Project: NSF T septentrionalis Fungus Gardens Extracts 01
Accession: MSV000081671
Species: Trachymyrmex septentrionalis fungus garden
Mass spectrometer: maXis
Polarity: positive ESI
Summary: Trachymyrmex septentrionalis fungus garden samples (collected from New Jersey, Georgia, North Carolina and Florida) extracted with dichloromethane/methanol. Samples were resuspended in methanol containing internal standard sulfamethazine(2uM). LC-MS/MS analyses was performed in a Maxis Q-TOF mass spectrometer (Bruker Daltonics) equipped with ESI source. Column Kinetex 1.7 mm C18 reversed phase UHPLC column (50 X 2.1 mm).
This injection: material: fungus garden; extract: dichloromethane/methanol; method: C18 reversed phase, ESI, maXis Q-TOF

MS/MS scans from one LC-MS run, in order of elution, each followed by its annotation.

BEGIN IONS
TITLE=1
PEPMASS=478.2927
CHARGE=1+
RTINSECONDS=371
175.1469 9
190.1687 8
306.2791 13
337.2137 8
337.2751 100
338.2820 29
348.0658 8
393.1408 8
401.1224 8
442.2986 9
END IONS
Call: Fragments are those of a lysophosphatidylethanolamine. Mass fits LPE 18:2, C23H44NO7P, as [M+H]+. The chain is known only by its carbons and double bonds.
Peaks: 306.2791: C20H36NO+ | 337.2137: C16H34O5P+ | 337.2751: C21H37O3+ | 338.2820: C17H41NO3P+

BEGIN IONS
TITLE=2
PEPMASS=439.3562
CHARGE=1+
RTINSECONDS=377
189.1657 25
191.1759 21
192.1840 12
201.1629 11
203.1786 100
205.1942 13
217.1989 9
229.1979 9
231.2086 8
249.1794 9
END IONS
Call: The ion is C30H47O2+. Class: Prenol lipids.
Peaks: 201.1629: C15H21+ | 203.1786: C15H23+ | 205.1942: C15H25+

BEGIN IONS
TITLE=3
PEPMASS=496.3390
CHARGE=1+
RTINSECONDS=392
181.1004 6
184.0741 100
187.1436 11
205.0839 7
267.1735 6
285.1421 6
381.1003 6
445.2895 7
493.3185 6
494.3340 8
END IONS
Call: The ion is C24H51NO7P+. Class: Glycerophospholipids.
Peaks: 181.1004: C14H13+ | 184.0741: C5H15NO4P+ | 267.1735: C19H23O+

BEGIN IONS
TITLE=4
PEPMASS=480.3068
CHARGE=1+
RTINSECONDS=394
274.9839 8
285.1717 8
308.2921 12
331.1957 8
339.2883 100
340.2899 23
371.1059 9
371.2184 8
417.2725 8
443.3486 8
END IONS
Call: Level 3: LPE 18:1 | C23H46NO7P | [M+H]+.
Peaks: 339.2883: C21H39O3+ | 371.2184: C16H36O7P+

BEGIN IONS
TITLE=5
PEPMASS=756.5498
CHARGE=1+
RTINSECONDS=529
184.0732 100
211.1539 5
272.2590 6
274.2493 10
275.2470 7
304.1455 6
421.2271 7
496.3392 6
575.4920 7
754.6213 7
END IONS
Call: Fragments are those of a phosphatidylcholine. Mass fits PC 34:3, C42H78NO8P, as [M+H]+. Sum composition; the individual chains are not resolved.
Peaks: 184.0732: C5H15NO4P+ | 272.2590: C16H34NO2+ | 496.3392: C24H51NO7P+

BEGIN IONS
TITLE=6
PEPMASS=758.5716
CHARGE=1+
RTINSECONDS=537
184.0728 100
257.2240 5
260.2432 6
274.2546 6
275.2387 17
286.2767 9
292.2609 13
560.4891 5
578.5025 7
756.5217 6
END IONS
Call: Lipid: PC 34:2 (C42H80NO8P, [M+H]+). Sum composition; the individual chains are not resolved.
Peaks: 184.0728: C5H15NO4P+

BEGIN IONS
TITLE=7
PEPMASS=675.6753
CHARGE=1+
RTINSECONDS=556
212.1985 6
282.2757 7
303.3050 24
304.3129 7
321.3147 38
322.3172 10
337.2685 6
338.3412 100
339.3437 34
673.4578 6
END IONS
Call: The ion is C44H87N2O2+. Class: Fatty Acyls.
Peaks: 303.3050: C22H39+ | 321.3147: C22H41O+ | 338.3412: C22H44NO+

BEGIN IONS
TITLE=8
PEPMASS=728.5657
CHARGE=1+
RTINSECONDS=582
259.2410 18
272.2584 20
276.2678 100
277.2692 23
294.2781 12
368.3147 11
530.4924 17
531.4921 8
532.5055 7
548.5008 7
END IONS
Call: Lipid HexCer 35:2;O3 (C41H77NO9, [M+H]+); chains and positions are not fixed.
Peaks: 259.2410: C19H31+ | 272.2584: C16H34NO2+ | 276.2678: C19H34N+ | 294.2781: C19H36NO+ | 368.3147: C22H42NO3+ | 530.4924: C35H64NO2+ | 531.4921: C39H63+ | 548.5008: C35H66NO3+

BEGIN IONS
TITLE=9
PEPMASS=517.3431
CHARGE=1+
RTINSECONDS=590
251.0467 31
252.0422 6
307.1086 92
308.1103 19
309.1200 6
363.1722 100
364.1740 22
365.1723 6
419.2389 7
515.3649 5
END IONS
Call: C31H50O4P+; most likely C31H49O4P as [M+H]+. No structure assigned. Class: Organic phosphoric acids and derivatives.
Peaks: 251.0467: C12H12O4P+ | 307.1086: C16H20O4P+ | 363.1722: C20H28O4P+
Candidates for C31H49O4P [M+H]+, with the chance of each: CC(C)OP(=O)(Oc1ccc(C(C)(C)C)cc1C(C)(C)C)Oc1ccc(C(C)(C)C)cc1C(C)(C)C (in silico) 0.14 | CCCOP(=O)(Oc1ccc(C(C)(C)C)cc1C(C)(C)C)Oc1ccc(C(C)(C)C)cc1C(C)(C)C (in silico) 0.06 | something else 0.80

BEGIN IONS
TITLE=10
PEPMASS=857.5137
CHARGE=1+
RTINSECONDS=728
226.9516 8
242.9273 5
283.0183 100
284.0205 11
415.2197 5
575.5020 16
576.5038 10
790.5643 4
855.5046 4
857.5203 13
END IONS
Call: C43H79NaO13P+; most likely C43H79O13P as [M+Na]+. No structure assigned. Class: Glycerophospholipids.
Peaks: 283.0183: C6H13NaO9P+ | 857.5203: C43H79NaO13P+ precursor
